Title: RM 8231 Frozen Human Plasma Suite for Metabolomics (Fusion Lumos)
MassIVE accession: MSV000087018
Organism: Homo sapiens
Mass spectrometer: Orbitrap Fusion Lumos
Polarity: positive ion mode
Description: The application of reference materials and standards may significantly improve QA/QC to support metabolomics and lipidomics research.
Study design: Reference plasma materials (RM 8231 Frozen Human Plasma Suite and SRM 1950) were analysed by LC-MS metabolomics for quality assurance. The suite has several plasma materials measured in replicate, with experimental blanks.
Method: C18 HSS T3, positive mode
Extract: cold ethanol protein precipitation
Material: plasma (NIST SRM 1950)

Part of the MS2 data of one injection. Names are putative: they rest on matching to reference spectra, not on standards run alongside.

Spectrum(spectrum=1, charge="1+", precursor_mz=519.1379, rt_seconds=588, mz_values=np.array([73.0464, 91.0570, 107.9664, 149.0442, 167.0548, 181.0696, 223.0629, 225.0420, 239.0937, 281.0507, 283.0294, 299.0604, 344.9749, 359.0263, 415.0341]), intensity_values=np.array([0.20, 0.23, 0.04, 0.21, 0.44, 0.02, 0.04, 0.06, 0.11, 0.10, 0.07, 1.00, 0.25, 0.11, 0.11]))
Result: No confident match or formula.

Spectrum(spectrum=2, charge="1+", precursor_mz=480.2113, rt_seconds=600, mz_values=np.array([107.9663, 152.0699, 194.0802, 225.1018, 227.1158, 239.1178, 247.9790, 267.1117, 285.1223, 286.1308, 287.1381, 299.1369, 315.1481, 329.1643, 343.1423, 357.1586, 375.1694, 385.1545, 411.9041, 435.1886, 463.1880, 465.8808, 480.2127]), intensity_values=np.array([0.07, 0.17, 0.32, 0.09, 0.07, 0.06, 0.05, 0.35, 1.00, 0.09, 0.05, 0.06, 0.11, 0.07, 0.09, 0.43, 0.24, 0.08, 0.04, 0.14, 0.07, 0.05, 0.27]), ion=["", "C8H10NO2+", "C10H12NO3+", "", "C14H15N2O+", "", "", "C16H15N2O2+", "C16H17N2O3+", "", "", "C17H19N2O3+", "", "", "C22H19N2O2+", "", "", "", "", "C25H27N2O5+ (loss of CH3NO)", "", "", "C26H30N3O6+ (precursor)"])
Result: C26H30N3O6+; most likely C26H29N3O6 as [M+H]+. No structure assigned. Likely class: Tetrapyrroles and derivatives.
Candidates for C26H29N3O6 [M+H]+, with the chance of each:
  C=CC1=C(C)C(=Cc2[nH]c(Cc3[nH]c(C=O)c(C)c3CCC(=O)O)c(CCC(=O)O)c2C)NC1=O, p=0.11
  C=CC1=C(C)C(=O)NC1=Cc1[nH]c(Cc2[nH]c(C=O)c(C)c2CCC(=O)O)c(CCC(=O)O)c1C, p=0.09
  not listed, p=0.80

Spectrum(spectrum=3, charge="1+", precursor_mz=305.2464, rt_seconds=603, mz_values=np.array([55.0539, 56.9645, 57.0695, 60.0803, 67.0537, 69.0696, 79.0537, 81.0691, 83.0849, 84.9593, 85.0277, 86.0311, 91.0538, 93.0693, 95.0848, 103.0381, 107.0846, 119.0845, 121.1005, 125.0960, 133.1005, 145.0490, 146.0525, 147.1159, 161.1311, 198.2389, 221.1525, 305.2472]), intensity_values=np.array([0.06, 0.04, 0.05, 0.09, 0.10, 0.05, 0.07, 0.08, 0.06, 0.04, 1.00, 0.38, 0.04, 0.09, 0.10, 0.05, 0.09, 0.06, 0.10, 0.06, 0.03, 0.08, 0.05, 0.05, 0.04, 0.03, 0.05, 0.09]), ion=["C4H7+", "", "C4H9+", "", "C5H7+", "C5H9+", "C6H7+", "C6H9+", "C6H11+", "", "C4H5O2+", "", "", "C7H9+", "C7H11+", "", "C8H11+", "C9H11+", "C9H13+", "C8H13O+", "", "", "", "C11H15+", "C12H17+", "", "C14H21O2+ (loss of C6H12)", "C20H33O2+ (precursor)"])
Result: The ion is C20H33O2+.

Spectrum(spectrum=4, charge="1+", precursor_mz=304.2109, rt_seconds=604, mz_values=np.array([55.0539, 60.0804, 67.0537, 69.0696, 79.0536, 80.9791, 81.0692, 83.0850, 84.9590, 85.0277, 86.0311, 91.0539, 93.0692, 95.0848, 105.0693, 107.0847, 107.9663, 109.1002, 115.9940, 119.0850, 121.1003, 133.1002, 135.0794, 135.1165, 145.0485, 146.0515, 147.1159, 248.8685]), intensity_values=np.array([0.07, 0.13, 0.14, 0.07, 0.09, 0.04, 0.15, 0.09, 0.07, 1.00, 0.32, 0.06, 0.14, 0.15, 0.07, 0.14, 0.04, 0.08, 0.04, 0.07, 0.15, 0.08, 0.05, 0.08, 0.04, 0.05, 0.05, 0.05]), ion=["C4H7+", "C3H10N+", "C5H7+", "C5H9+", "C6H7+", "", "C6H9+", "C6H11+", "", "C4H5O2+", "", "C7H7+", "C7H9+", "C7H11+", "C8H9+", "C8H11+", "", "C8H13+", "", "C9H11+", "C9H13+", "C10H13+", "C9H11O+", "C10H15+", "C6H9O4+", "", "C11H15+", ""])
Result: CAR 8:0;O, C15H29NO5, [M+H]+; acylcarnitine by its class-specific fragments.

Spectrum(spectrum=5, charge="1+", precursor_mz=356.1417, rt_seconds=606, mz_values=np.array([72.0805, 73.0464, 91.0569, 114.0908, 221.1064, 247.1220, 269.0731, 285.0082, 286.0089, 308.1744, 356.1411]), intensity_values=np.array([0.03, 0.08, 0.11, 0.07, 1.00, 0.08, 0.09, 0.02, 0.06, 0.27, 0.22]), ion=["", "", "C4H11S+", "C6H12NO+", "C15H13N2+", "C17H15N2+", "C15H13N2OS+ (loss of C4H9NO)", "", "", "C19H22N3O+ (loss of OS)", "C19H22N3O2S+ (precursor)"])
Result: The ion is C19H22N3O2S+. Likely class: Benzothiazepines.

Spectrum(spectrum=6, charge="1+", precursor_mz=279.1694, rt_seconds=608, mz_values=np.array([55.0539, 57.0694, 67.0537, 69.0694, 81.0692, 84.9590, 86.0957, 93.0690, 95.0848, 98.9748, 102.9699, 107.0847, 109.1005, 112.9901, 120.0798, 121.1011, 131.0007, 149.0223, 158.9267, 158.9960, 166.0854, 173.0116, 176.9377, 191.0219, 219.0171, 219.0560, 232.9260, 250.9369]), intensity_values=np.array([0.09, 0.13, 0.42, 0.11, 0.43, 0.62, 1.00, 0.14, 0.34, 0.12, 0.08, 0.08, 0.16, 0.11, 0.14, 0.09, 0.11, 0.21, 0.20, 0.08, 0.07, 0.17, 0.09, 0.08, 0.09, 0.11, 0.11, 0.10]), ion=["C4H7+", "C4H9+", "C5H7+", "C5H9+", "C6H9+", "", "C5H12N+", "C7H9+", "C7H11+", "", "", "C8H11+", "C8H13+", "", "C8H10N+", "C9H13+", "", "C8H5O3+", "", "", "C9H12NO2+", "", "", "", "", "", "", ""])
Result: C15H23N2O3+; most likely C15H22N2O3 as [M+H]+. No structure assigned. Likely class: Carboxylic acids and derivatives.

Spectrum(spectrum=7, charge="1+", precursor_mz=256.1092, rt_seconds=612, mz_values=np.array([55.0541, 56.0493, 57.0697, 71.0726, 72.0805, 73.0645, 74.0596, 84.9593, 88.0753, 102.0909, 103.0538, 131.0724, 132.0802, 139.0303, 166.0412, 167.0251, 167.0490, 182.0362, 184.0516, 220.0881, 238.0984]), intensity_values=np.array([0.10, 0.02, 0.08, 0.08, 0.07, 0.03, 0.02, 0.02, 0.07, 0.04, 0.03, 0.30, 0.04, 0.33, 0.31, 0.12, 0.27, 0.03, 0.18, 0.03, 1.00]), ion=["C4H7+", "C3H6N+", "", "", "C4H10N+", "", "", "", "", "", "C8H7+", "C9H9N+•", "C9H10N+", "C8H8Cl+", "C9H9ClN+ (loss of C4H10O2)", "C9H8ClO+ (loss of C4H11NO)", "C9H10ClN+•", "C9H9ClNO+ (loss of C4H10O)", "C9H11ClNO+ (loss of C4H8O)", "C13H15ClN+ (loss of 2 H2O)", "C13H17ClNO+ (loss of H2O)"])
Result: Level 2: Radafaxine | C13H18ClNO2 | [M+H]+ | O1CC(C)(C)NC(C)C1(O)c1cccc(Cl)c1 No standard was run, so an isomer is possible. Compound class: Oxazinanes.

Spectrum(spectrum=8, charge="1+", precursor_mz=400.1676, rt_seconds=615, mz_values=np.array([158.1171, 221.1066, 247.1222, 269.0735, 352.2010, 400.1677]), intensity_values=np.array([0.05, 1.00, 0.11, 0.11, 0.25, 0.19]), ion=["C8H16NO2+", "", "", "", "", "C21H26N3O3S+ (precursor)"])
Result: Quetiapine Sulfoxide, C21H25N3O3S, [M+H]+, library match (level 2). SMILES C1CN(CCOCCO)CCN1C1=Nc2ccccc2[S+]([O-])c2ccccc21 Isomers are not excluded. (Benzothiazepines)

Spectrum(spectrum=9, charge="1+", precursor_mz=160.0750, rt_seconds=618, mz_values=np.array([51.9396, 55.0175, 56.9645, 58.9946, 69.0696, 69.9501, 70.0645, 72.0802, 85.0100, 88.0209, 91.0535, 96.9368, 100.0750, 105.0689, 114.0905, 115.0535, 117.0565, 118.0643, 128.0699, 130.0643, 131.0159, 131.0720, 132.0799, 142.0645, 142.0852, 144.0441, 145.0512, 160.0747]), intensity_values=np.array([0.09, 0.02, 0.03, 0.04, 0.02, 0.02, 0.10, 0.07, 0.03, 0.05, 0.08, 0.03, 0.10, 0.04, 0.12, 0.08, 0.32, 1.00, 0.06, 0.34, 0.03, 0.14, 0.43, 0.02, 0.03, 0.02, 0.05, 0.37]), ion=["", "", "", "", "", "", "", "", "", "", "C7H7+ (loss of C3H3NO)", "", "", "C8H9+ (loss of C2HNO)", "", "C9H7+ (loss of CH3NO)", "C8H7N+•", "C8H8N+ (loss of C2H2O)", "", "C9H8N+ (loss of CH2O)", "", "C9H9N+•", "C9H10N+ (loss of CO)", "", "", "", "", "C10H10NO+ (precursor)"])
Result: The ion is C10H10NO+. Likely class: Indoles and derivatives. Possibly formed in the source.

Spectrum(spectrum=10, charge="1+", precursor_mz=265.9803, rt_seconds=619, mz_values=np.array([117.0565, 141.0567, 143.0721, 144.0438, 145.0514, 159.0670, 169.0513, 187.0619, 195.9749, 219.9749, 220.9827, 223.9697, 247.9698, 265.9802]), intensity_values=np.array([0.74, 0.02, 0.37, 0.03, 0.12, 0.03, 0.08, 0.04, 0.07, 0.03, 0.04, 1.00, 0.02, 0.12]), ion=["C8H7N+•", "", "C10H9N+•", "", "C9H7NO+•", "", "", "", "C8H7BrN+ (loss of C3H2O2)", "", "", "C9H7BrNO+ (loss of C2H2O)", "", "C11H9BrNO2+ (precursor)"])
Result: Tentative composition C11H9BrNO2+.

Spectrum(spectrum=11, charge="1+", precursor_mz=264.1487, rt_seconds=619, mz_values=np.array([56.9644, 70.0646, 84.9591, 102.9696, 195.0909, 196.0750, 221.1064, 247.1220, 264.1486]), intensity_values=np.array([0.03, 0.20, 0.21, 0.03, 0.16, 0.06, 1.00, 0.03, 0.58]), ion=["", "C4H8N+", "", "", "C13H11N2+ (loss of C4H7N)", "", "C15H13N2+ (loss of C2H5N)", "", "C17H18N3+ (precursor)"])
Result: C17H18N3+; most likely C17H17N3 as [M+H]+. No structure assigned. Likely class: Diazinanes.
Candidates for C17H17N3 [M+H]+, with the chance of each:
  6-piperazin-1-ylphenanthridine, c1ccc2c(c1)nc(N1CCNCC1)c1ccccc12, p=0.19
  not listed, p=0.81

Spectrum(spectrum=12, charge="1+", precursor_mz=223.9697, rt_seconds=620, mz_values=np.array([56.9645, 117.0565, 143.0720, 144.0435, 145.0514, 210.0110, 223.9696]), intensity_values=np.array([0.02, 1.00, 0.07, 0.13, 0.14, 0.03, 0.16]), ion=["", "C8H7N+•", "", "C9H6NO+ (loss of HBr)", "C9H7NO+•", "", "C9H7BrNO+ (precursor)"])
Result: The ion is C9H7BrNO+.

Spectrum(spectrum=13, charge="1+", precursor_mz=141.0904, rt_seconds=620, mz_values=np.array([53.0382, 55.0175, 55.0539, 56.9644, 57.0332, 57.0696, 65.0382, 67.0537, 71.0486, 79.0537, 81.0331, 81.0693, 84.9591, 95.0485, 95.0598, 95.0679, 95.0849, 97.0072, 99.0025, 111.0224, 113.0182, 113.0590, 114.0457, 115.0535, 127.0336, 130.9808, 132.0564, 141.0901]), intensity_values=np.array([0.05, 0.06, 0.04, 0.14, 0.04, 0.04, 0.04, 0.21, 0.11, 0.03, 0.04, 0.06, 0.05, 0.11, 0.04, 0.05, 0.09, 0.03, 0.10, 0.05, 0.42, 1.00, 0.04, 0.21, 0.08, 0.03, 0.05, 0.05]), ion=["C4H5+ (loss of C4H8O2)", "C3H3O+ (loss of C5H10O)", "", "", "", "", "", "C5H7+ (loss of C3H6O2)", "C4H7O+ (loss of C4H6O)", "", "", "C6H9+ (loss of C2H4O2)", "", "C6H7O+ (loss of C2H6O)", "", "", "C7H11+ (loss of CH2O2)", "", "", "", "", "C6H9O2+ (loss of C2H4)", "", "", "", "", "", "C8H13O2+ (precursor)"])
Result: C8H13O2+; most likely C8H12O2 as [M+H]+. No structure assigned.
Candidates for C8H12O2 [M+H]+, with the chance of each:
  3-Ethoxy-2-cyclohexen-1-one, CCOC1=CC(=O)CCC1, p=0.10
  ethyl hex-5-ynoate, C#CCCCC(=O)OCC, p=0.04
  not listed, p=0.86

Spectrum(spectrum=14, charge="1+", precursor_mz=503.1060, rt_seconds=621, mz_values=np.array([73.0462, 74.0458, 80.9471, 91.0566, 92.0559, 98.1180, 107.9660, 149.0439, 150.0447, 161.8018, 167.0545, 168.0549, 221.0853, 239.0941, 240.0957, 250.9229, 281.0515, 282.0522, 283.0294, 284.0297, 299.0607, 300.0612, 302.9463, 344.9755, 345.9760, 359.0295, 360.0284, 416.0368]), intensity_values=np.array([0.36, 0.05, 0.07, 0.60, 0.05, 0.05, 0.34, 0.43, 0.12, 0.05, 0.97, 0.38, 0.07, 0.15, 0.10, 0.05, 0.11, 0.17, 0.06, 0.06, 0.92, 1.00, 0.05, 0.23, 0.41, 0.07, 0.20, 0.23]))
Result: Unassigned.

Spectrum(spectrum=15, charge="1+", precursor_mz=199.1433, rt_seconds=621, mz_values=np.array([55.0538, 56.9643, 56.9671, 57.0695, 58.9422, 67.0537, 69.0695, 70.0648, 71.0490, 72.0802, 74.0958, 76.9527, 79.0538, 83.0850, 84.9591, 100.0748, 101.9491, 104.9473, 106.9630, 120.9426, 126.1269, 128.0617, 129.0694, 138.9534, 143.0848, 171.1479, 174.9840, 199.1459]), intensity_values=np.array([0.31, 0.27, 0.07, 0.11, 0.13, 0.06, 0.13, 0.12, 0.08, 1.00, 0.54, 0.10, 0.14, 0.07, 0.47, 0.27, 0.07, 0.27, 0.32, 0.08, 0.49, 0.08, 0.09, 0.07, 0.10, 0.10, 0.06, 0.22]), ion=["C4H7+", "", "", "C4H9+", "", "C5H7+", "C5H9+", "C4H8N+", "C4H7O+", "C4H10N+", "C4H12N+", "", "C6H7+", "C6H11+", "", "C5H10NO+ (loss of C5H9NO)", "", "", "", "", "C8H16N+ (loss of C2H3NO2)", "", "", "", "", "C9H19N2O+ (loss of CO)", "", ""])
Result: The ion is C10H19N2O2+.
Candidates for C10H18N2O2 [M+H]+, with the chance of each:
  3,6-Diisopropylpiperazine-2,5-dione, CC(C)C1NC(=O)C(C(C)C)NC1=O, p=0.11
  not listed, p=0.89

Spectrum(spectrum=16, charge="1+", precursor_mz=352.1645, rt_seconds=623, mz_values=np.array([120.0802, 130.0646, 146.0594, 159.0910, 175.0859, 188.0699, 205.0964]), intensity_values=np.array([1.00, 0.02, 0.10, 0.04, 0.04, 0.57, 0.19]), ion=["C8H10N+ phenylalanine immonium", "C9H8N+ indolylmethyl (quinolinium)", "C9H8NO+", "C10H11N2+ tryptophan immonium", "C10H11N2O+", "C11H10NO2+", "C11H13N2O2+"])
Result: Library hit: H-phe-trp-oh; C20H21N3O3; [M+H]+; c1ccccc1CC(N)C(=O)NC(Cc1c[nH]c2ccccc12)C(=O)O. Class: Organic acids and derivatives / Carboxylic acids and derivatives.

Spectrum(spectrum=17, charge="1+", precursor_mz=356.1418, rt_seconds=628, mz_values=np.array([72.0802, 73.0462, 74.0457, 74.0499, 90.0904, 91.0567, 92.0562, 92.0614, 105.0726, 107.0515, 107.9661, 114.0905, 221.0820, 221.1066, 221.1317, 247.1226, 268.9786, 269.0737, 269.9777, 285.0083, 286.0097, 308.1753, 311.2933, 342.9969, 356.1427]), intensity_values=np.array([0.13, 0.33, 0.05, 0.03, 0.03, 0.46, 0.05, 0.02, 0.02, 0.05, 0.08, 0.07, 0.04, 1.00, 0.03, 0.09, 0.03, 0.10, 0.06, 0.12, 0.26, 0.28, 0.06, 0.03, 0.25]), ion=["C4H10N+", "", "", "", "", "C4H11S+", "", "", "", "C4H11OS+", "", "C6H12NO+", "", "C15H13N2+", "", "", "", "", "", "", "", "", "", "", "C19H22N3O2S+ (precursor)"])
Result: C19H22N3O2S+; most likely C19H21N3O2S as [M+H]+. No structure assigned. Likely class: Benzothiazepines.
Candidates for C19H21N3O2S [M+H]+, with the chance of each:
  O=S1c2ccccc2N=C(N2CCN(CCO)CC2)c2ccccc21 (in silico), p=0.22
  not listed, p=0.78

Spectrum(spectrum=18, charge="1+", precursor_mz=301.1537, rt_seconds=629, mz_values=np.array([57.0697, 69.0695, 74.0230, 84.9593, 86.0959, 96.0370, 97.1182, 109.0999, 117.0691, 130.0644, 130.0852, 131.0848, 144.0800, 160.0739, 170.0592, 268.9768, 285.0278, 287.0044, 301.1519]), intensity_values=np.array([0.05, 0.06, 0.24, 0.07, 0.18, 0.04, 0.04, 0.05, 0.06, 0.31, 0.09, 0.05, 1.00, 0.05, 0.31, 0.13, 0.11, 0.07, 0.08]), ion=["C4H9+", "C5H9+", "C2H4NO2+", "", "C5H12N+", "", "", "C8H13+", "C9H9+", "C9H8N+", "C6H12NO2+", "C10H11+", "C10H10N+", "C10H10NO+", "C11H8NO+", "", "", "", "C17H21N2O3+ (precursor)"])
Result: The ion is C17H21N2O3+.

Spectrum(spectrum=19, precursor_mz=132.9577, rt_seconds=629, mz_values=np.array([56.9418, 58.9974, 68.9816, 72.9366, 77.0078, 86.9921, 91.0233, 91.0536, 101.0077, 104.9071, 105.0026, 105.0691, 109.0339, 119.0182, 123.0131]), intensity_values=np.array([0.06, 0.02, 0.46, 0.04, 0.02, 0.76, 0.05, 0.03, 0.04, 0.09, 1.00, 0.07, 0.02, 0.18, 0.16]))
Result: No annotation.

Spectrum(spectrum=20, charge="1+", precursor_mz=132.0802, rt_seconds=631, mz_values=np.array([55.9340, 55.9449, 56.0491, 58.0647, 69.0693, 77.0379, 79.0536, 86.0054, 86.0595, 86.0957, 91.0536, 93.0566, 95.0484, 103.0536, 103.9102, 104.0486, 105.0691, 115.0534, 117.0565, 117.9451, 130.0643, 132.0799]), intensity_values=np.array([0.03, 0.05, 0.01, 0.02, 0.05, 0.02, 0.02, 0.02, 0.01, 0.29, 0.03, 0.01, 0.03, 0.02, 0.01, 0.02, 0.09, 0.15, 0.45, 0.02, 0.11, 1.00]), ion=["", "", "", "", "", "", "C6H7+ (loss of C3H3N)", "", "", "", "C7H7+ (loss of C2H3N)", "", "", "C8H7+ (loss of CH3N)", "", "", "C8H9+ (loss of HCN)", "C9H7+ (loss of NH3)", "C8H7N+•", "", "", "C9H10N+ (precursor)"])
Result: The ion is C9H10N+. Likely class: Indoles and derivatives.

Spectrum(spectrum=21, charge="1+", precursor_mz=304.2109, rt_seconds=634, mz_values=np.array([55.0539, 57.0330, 60.0803, 67.0536, 69.0695, 79.0536, 81.0692, 83.0848, 84.9590, 85.0278, 86.0311, 93.0693, 95.0851, 97.1007, 103.0382, 107.0849, 109.1003, 119.0848, 121.1002, 125.0959, 126.0986, 132.8477, 135.1159, 145.0491, 147.1157, 149.0963, 221.1514, 228.1291]), intensity_values=np.array([0.06, 0.03, 0.12, 0.08, 0.05, 0.06, 0.10, 0.06, 0.09, 1.00, 0.36, 0.12, 0.11, 0.03, 0.05, 0.06, 0.05, 0.07, 0.14, 0.05, 0.03, 0.03, 0.06, 0.06, 0.06, 0.03, 0.04, 0.04]), ion=["C4H7+", "", "C3H10N+", "C5H7+", "C5H9+", "C6H7+", "C6H9+", "C6H11+", "", "C4H5O2+", "", "C7H9+", "C7H11+", "", "C4H7O3+", "C8H11+", "C8H13+", "C9H11+", "C9H13+", "C8H13O+", "", "", "C10H15+", "C6H9O4+", "C11H15+", "", "C14H21O2+ (loss of CH9NO3)", ""])
Result: CAR 8:0;O, C15H29NO5, [M+H]+; acylcarnitine by its class-specific fragments. Only the carbons, unsaturation and extra oxygens of the chain are known.

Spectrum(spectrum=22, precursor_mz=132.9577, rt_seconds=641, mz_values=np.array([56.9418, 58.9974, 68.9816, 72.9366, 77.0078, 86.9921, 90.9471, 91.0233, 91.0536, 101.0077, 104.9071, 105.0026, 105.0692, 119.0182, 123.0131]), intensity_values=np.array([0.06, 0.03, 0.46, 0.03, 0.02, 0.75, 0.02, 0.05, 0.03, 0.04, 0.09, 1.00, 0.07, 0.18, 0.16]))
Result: Unassigned.
